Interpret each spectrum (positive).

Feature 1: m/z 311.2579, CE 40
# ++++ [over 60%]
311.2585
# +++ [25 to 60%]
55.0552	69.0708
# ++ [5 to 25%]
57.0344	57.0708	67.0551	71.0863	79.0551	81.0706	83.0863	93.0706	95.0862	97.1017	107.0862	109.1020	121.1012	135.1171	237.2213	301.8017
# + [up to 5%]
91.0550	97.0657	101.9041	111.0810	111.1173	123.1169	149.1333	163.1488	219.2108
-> The ion is C19H35O3+. Likely class: Glycerolipids. May be an in-source fragment. Confidence 1.00. Eluted at 4.3 min.
Assigned peaks: m/z 55.0552 C4H7+; m/z 57.0344 C3H5O+; m/z 57.0708 C4H9+; m/z 67.0551 C5H7+; m/z 69.0708 C5H9+; m/z 71.0863 C5H11+; m/z 79.0551 C6H7+; m/z 81.0706 C6H9+; m/z 83.0863 C6H11+; m/z 91.0550 C7H7+; m/z 93.0706 C7H9+; m/z 95.0862 C7H11+; m/z 97.0657 C6H9O+; m/z 97.1017 C7H13+; m/z 107.0862 C8H11+; m/z 109.1020 C8H13+; m/z 111.0810 C7H11O+; m/z 111.1173 C8H15+; m/z 121.1012 C9H13+ (loss of C10H22O3); m/z 123.1169 C9H15+ (loss of C10H20O3); m/z 135.1171 C10H15+ (loss of C9H20O3); m/z 149.1333 C11H17+ (loss of C8H18O3); m/z 163.1488 C12H19+ (loss of C7H16O3); m/z 311.2585 C19H35O3+ precursor

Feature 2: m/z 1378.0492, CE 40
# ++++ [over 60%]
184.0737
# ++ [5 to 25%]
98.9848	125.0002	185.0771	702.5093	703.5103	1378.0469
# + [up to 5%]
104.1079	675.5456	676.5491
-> Not annotated. Eluted at 4.3 min.

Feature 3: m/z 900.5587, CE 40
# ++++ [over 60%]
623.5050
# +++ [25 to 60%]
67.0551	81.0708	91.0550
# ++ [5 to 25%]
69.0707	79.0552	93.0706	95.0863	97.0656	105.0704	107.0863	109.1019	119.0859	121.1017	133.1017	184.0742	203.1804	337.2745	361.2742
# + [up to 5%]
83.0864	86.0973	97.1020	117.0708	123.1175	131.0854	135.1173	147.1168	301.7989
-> The ion is C47H83NO13P+. Likely class: Glycerophospholipids. Confidence 0.93. Eluted at 4.3 min.
Assigned peaks: m/z 67.0551 C5H7+; m/z 69.0707 C5H9+; m/z 79.0552 C6H7+; m/z 81.0708 C6H9+; m/z 83.0864 C6H11+; m/z 91.0550 C7H7+; m/z 93.0706 C7H9+; m/z 95.0863 C7H11+; m/z 97.0656 C6H9O+; m/z 97.1020 C7H13+; m/z 105.0704 C8H9+; m/z 107.0863 C8H11+; m/z 109.1019 C8H13+; m/z 117.0708 C9H9+; m/z 119.0859 C9H11+; m/z 121.1017 C9H13+; m/z 123.1175 C9H15+; m/z 133.1017 C10H13+; m/z 135.1173 C10H15+; m/z 147.1168 C11H15+; m/z 184.0742 C5H15NO4P+; m/z 203.1804 C15H23+; m/z 623.5050 C34H72O7P+

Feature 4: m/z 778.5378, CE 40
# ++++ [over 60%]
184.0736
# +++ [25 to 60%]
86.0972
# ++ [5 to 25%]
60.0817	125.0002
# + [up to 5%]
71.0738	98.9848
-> Lipid: PC 36:6 (C44H76NO8P, [M+H]+). Sum composition; the individual chains are not resolved. Eluted at 4.3 min.
Assigned peaks: m/z 60.0817 C3H10N+; m/z 86.0972 C5H12N+; m/z 125.0002 C2H6O4P+; m/z 184.0736 C5H15NO4P+

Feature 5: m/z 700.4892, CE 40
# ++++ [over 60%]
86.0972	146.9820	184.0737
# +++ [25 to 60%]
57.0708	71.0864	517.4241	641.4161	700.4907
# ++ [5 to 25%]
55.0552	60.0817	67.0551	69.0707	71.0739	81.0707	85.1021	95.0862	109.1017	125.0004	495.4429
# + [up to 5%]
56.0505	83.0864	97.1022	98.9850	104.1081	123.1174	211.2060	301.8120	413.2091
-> The ion is C36H72NNaO8P+. Likely class: Glycerophospholipids. Confidence 1.00. Eluted at 4.3 min.
Assigned peaks: m/z 55.0552 C4H7+; m/z 56.0505 C3H6N+; m/z 57.0708 C4H9+; m/z 60.0817 C3H10N+; m/z 67.0551 C5H7+; m/z 69.0707 C5H9+; m/z 71.0864 C5H11+; m/z 81.0707 C6H9+; m/z 83.0864 C6H11+; m/z 85.1021 C6H13+; m/z 86.0972 C5H12N+; m/z 95.0862 C7H11+; m/z 109.1017 C8H13+; m/z 146.9820 C2H5NaO4P+; m/z 700.4907 C36H72NNaO8P+ precursor

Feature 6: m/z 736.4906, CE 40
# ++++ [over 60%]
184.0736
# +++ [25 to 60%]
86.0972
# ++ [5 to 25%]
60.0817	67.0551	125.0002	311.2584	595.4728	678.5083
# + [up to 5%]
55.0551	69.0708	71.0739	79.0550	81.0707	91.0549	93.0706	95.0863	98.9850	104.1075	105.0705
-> The ion is C41H71NO8P+. Likely class: Glycerophospholipids. Confidence 0.91. Eluted at 4.3 min.
Assigned peaks: m/z 60.0817 C3H10N+; m/z 67.0551 C5H7+; m/z 69.0708 C5H9+; m/z 79.0550 C6H7+; m/z 81.0707 C6H9+; m/z 86.0972 C5H12N+; m/z 91.0549 C7H7+; m/z 125.0002 C2H6O4P+; m/z 184.0736 C5H15NO4P+

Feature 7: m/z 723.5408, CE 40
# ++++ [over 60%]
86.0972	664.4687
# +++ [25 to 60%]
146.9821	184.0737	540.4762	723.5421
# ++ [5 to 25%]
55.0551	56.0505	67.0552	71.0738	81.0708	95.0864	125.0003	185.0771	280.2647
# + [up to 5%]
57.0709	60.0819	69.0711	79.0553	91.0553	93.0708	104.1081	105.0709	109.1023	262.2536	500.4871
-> Likely formula C39H77N2O6P ([M+Na]+, ion C39H77N2NaO6P+). Confidence 0.98. Eluted at 4.3 min.
Assigned peaks: m/z 55.0551 C4H7+; m/z 56.0505 C3H6N+; m/z 67.0552 C5H7+; m/z 69.0711 C5H9+; m/z 79.0553 C6H7+; m/z 81.0708 C6H9+; m/z 86.0972 C5H12N+; m/z 91.0553 C7H7+; m/z 95.0864 C7H11+; m/z 146.9821 C2H5NaO4P+; m/z 280.2647 C18H34NO+; m/z 723.5421 C39H77N2NaO6P+ precursor

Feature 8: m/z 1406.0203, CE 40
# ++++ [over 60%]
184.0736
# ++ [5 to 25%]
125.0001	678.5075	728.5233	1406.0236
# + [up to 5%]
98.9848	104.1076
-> Lipid PC 29:0 (C37H74NO8P, [2M+Na]+); chains and positions are not fixed. This ion alone may not settle the call. Confidence 0.91. Eluted at 4.3 min.

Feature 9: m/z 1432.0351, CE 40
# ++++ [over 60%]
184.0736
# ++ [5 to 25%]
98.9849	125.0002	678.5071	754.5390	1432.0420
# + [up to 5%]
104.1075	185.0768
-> No annotation. Eluted at 4.3 min.

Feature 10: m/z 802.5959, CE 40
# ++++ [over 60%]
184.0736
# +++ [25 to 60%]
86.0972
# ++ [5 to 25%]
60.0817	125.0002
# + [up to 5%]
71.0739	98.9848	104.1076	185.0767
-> Lipid PC 36:2;O (C44H84NO9P, [M+H]+); chains and positions are not fixed. Confidence 0.93. Eluted at 4.4 min.
Assigned peaks: m/z 60.0817 C3H10N+; m/z 86.0972 C5H12N+; m/z 125.0002 C2H6O4P+; m/z 184.0736 C5H15NO4P+

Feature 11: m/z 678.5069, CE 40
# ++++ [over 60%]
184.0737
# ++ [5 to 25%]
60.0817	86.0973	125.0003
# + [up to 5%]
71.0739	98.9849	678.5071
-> [M+H]+ of PC 28:0, C36H72NO8P (rule-based lipid annotation). Sum composition; the individual chains are not resolved. May be an in-source fragment of scan 8. Eluted at 4.4 min.
Assigned peaks: m/z 60.0817 C3H10N+; m/z 86.0973 C5H12N+; m/z 125.0003 C2H6O4P+; m/z 184.0737 C5H15NO4P+; m/z 678.5071 C36H73NO8P+ precursor

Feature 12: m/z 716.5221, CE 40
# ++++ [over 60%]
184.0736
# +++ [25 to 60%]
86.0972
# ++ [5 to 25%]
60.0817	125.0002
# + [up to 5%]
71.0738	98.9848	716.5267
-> Precursor ion composition C39H75NO8P+; no structure assigned. Eluted at 4.4 min.
Assigned peaks: m/z 60.0817 C3H10N+; m/z 86.0972 C5H12N+; m/z 125.0002 C2H6O4P+; m/z 184.0736 C5H15NO4P+; m/z 716.5267 C39H75NO8P+ precursor

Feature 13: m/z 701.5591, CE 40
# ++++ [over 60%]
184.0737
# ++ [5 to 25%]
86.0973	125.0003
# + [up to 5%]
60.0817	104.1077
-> Level 3: SM 34:2;O2 | C39H77N2O6P | [M+H]+. Eluted at 4.4 min.
Assigned peaks: m/z 60.0817 C3H10N+; m/z 86.0973 C5H12N+; m/z 125.0003 C2H6O4P+; m/z 184.0737 C5H15NO4P+

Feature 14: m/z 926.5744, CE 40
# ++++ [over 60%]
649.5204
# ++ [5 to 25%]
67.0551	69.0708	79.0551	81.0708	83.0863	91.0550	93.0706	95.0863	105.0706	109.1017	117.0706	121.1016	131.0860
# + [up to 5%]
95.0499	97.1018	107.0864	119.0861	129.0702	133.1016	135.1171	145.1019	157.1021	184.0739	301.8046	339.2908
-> Lipid: PI 40:7 (C49H81O13P, [M+NH4]+). Eluted at 4.4 min.
Assigned peaks: m/z 67.0551 C5H7+; m/z 69.0708 C5H9+; m/z 79.0551 C6H7+; m/z 81.0708 C6H9+; m/z 83.0863 C6H11+; m/z 91.0550 C7H7+; m/z 93.0706 C7H9+; m/z 95.0863 C7H11+; m/z 105.0706 C8H9+; m/z 107.0864 C8H11+; m/z 109.1017 C8H13+; m/z 117.0706 C9H9+; m/z 119.0861 C9H11+; m/z 121.1016 C9H13+; m/z 131.0860 C10H11+; m/z 339.2908 C21H39O3+; m/z 649.5204 C36H74O7P+

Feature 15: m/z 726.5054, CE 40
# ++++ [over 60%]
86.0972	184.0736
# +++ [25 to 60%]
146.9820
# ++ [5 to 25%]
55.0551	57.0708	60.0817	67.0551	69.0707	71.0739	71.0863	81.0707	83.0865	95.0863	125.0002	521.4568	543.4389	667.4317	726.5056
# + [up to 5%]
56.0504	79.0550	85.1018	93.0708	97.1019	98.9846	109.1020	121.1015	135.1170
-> The ion is C38H74NNaO8P+. Likely class: Glycerophospholipids. Confidence 0.93. Eluted at 4.4 min.
Assigned peaks: m/z 55.0551 C4H7+; m/z 57.0708 C4H9+; m/z 60.0817 C3H10N+; m/z 67.0551 C5H7+; m/z 69.0707 C5H9+; m/z 71.0863 C5H11+; m/z 81.0707 C6H9+; m/z 83.0865 C6H11+; m/z 85.1018 C6H13+; m/z 86.0972 C5H12N+; m/z 95.0863 C7H11+; m/z 97.1019 C7H13+; m/z 109.1020 C8H13+; m/z 146.9820 C2H5NaO4P+; m/z 521.4568 C31H62NaO4+; m/z 726.5056 C38H74NNaO8P+ precursor

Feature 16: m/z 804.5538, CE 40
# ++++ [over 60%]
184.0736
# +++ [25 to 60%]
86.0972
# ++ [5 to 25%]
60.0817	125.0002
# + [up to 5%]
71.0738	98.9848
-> Level 3: PC 38:7 | C46H78NO8P | [M+H]+. Sum composition; the individual chains are not resolved. Eluted at 4.4 min.
Assigned peaks: m/z 60.0817 C3H10N+; m/z 86.0972 C5H12N+; m/z 125.0002 C2H6O4P+; m/z 184.0736 C5H15NO4P+

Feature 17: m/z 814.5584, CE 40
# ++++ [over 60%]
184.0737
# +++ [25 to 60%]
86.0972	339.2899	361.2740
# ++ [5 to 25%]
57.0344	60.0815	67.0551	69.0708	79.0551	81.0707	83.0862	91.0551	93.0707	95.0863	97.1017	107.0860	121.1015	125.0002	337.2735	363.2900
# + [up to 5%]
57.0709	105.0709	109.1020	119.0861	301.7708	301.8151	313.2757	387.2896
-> Lipid PS 38:3 (C44H80NO10P, [M+H]+); chains and positions are not fixed. Confidence 0.95. Eluted at 4.4 min.
Assigned peaks: m/z 57.0344 C3H5O+; m/z 57.0709 C4H9+; m/z 60.0815 C3H10N+; m/z 67.0551 C5H7+; m/z 69.0708 C5H9+; m/z 79.0551 C6H7+; m/z 81.0707 C6H9+; m/z 83.0862 C6H11+; m/z 86.0972 C5H12N+; m/z 91.0551 C7H7+; m/z 93.0707 C7H9+; m/z 95.0863 C7H11+; m/z 97.1017 C7H13+; m/z 107.0860 C8H11+; m/z 121.1015 C9H13+; m/z 125.0002 C2H6O4P+; m/z 184.0737 C5H15NO4P+

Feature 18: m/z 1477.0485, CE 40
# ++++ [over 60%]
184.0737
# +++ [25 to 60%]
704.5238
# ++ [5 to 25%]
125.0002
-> No confident match or formula. Eluted at 4.4 min.

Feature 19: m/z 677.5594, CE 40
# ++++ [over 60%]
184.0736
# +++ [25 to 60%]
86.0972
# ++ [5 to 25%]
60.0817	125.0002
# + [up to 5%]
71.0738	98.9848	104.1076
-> sphingomyelin; SM 32:0;O2; C37H77N2O6P; [M+H]+. Sum composition; the individual chains are not resolved. Eluted at 4.4 min.
Assigned peaks: m/z 60.0817 C3H10N+; m/z 86.0972 C5H12N+; m/z 125.0002 C2H6O4P+; m/z 184.0736 C5H15NO4P+

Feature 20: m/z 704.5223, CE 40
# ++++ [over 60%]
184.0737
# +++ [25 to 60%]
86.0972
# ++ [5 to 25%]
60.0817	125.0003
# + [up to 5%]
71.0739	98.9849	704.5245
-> PC 30:1, C38H74NO8P, [M+H]+; phosphatidylcholine by its class-specific fragments. Sum composition; the individual chains are not resolved. Co-elutes with scan 18, which gives this ion as a fragment: possibly formed in the source. Eluted at 4.4 min.
Assigned peaks: m/z 60.0817 C3H10N+; m/z 86.0972 C5H12N+; m/z 125.0003 C2H6O4P+; m/z 184.0737 C5H15NO4P+; m/z 704.5245 C38H75NO8P+ precursor

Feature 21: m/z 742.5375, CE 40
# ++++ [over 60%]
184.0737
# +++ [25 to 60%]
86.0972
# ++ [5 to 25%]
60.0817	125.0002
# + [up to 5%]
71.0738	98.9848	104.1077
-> The ion is C41H77NO8P+. Likely class: Glycerophospholipids. Confidence 1.00. Eluted at 4.4 min.
Assigned peaks: m/z 60.0817 C3H10N+; m/z 86.0972 C5H12N+; m/z 125.0002 C2H6O4P+; m/z 184.0737 C5H15NO4P+

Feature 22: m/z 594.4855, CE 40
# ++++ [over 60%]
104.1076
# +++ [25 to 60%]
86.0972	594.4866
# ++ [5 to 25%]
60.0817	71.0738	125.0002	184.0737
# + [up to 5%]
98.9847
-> The ion is C32H69NO6P+. Likely class: Glycerophospholipids. Confidence 1.00. Eluted at 4.5 min.
Assigned peaks: m/z 60.0817 C3H10N+; m/z 86.0972 C5H12N+; m/z 104.1076 C5H14NO+; m/z 125.0002 C2H6O4P+; m/z 184.0737 C5H15NO4P+; m/z 594.4866 C32H69NO6P+ precursor

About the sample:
Organism or sample type: Homo sapiens; Rickettsia parkeri
Mass spectrometer: Thermo Q Exactive HF hybrid Orbitrap
Study design: Human A549 lung cells were infected with the obligate intracellular bacterium Rickettsia parkeri or mock-infected, and analysed by metabolomics and lipidomics after 4 days. The aim was to find host metabolic pathways depleted in infected cells that match pathways predicted to be lost in Rickettsiaceae.
Material: A549 cells
Treatment: Rickettsia parkeri infection
Time: 4 days
Strain: A549
Title: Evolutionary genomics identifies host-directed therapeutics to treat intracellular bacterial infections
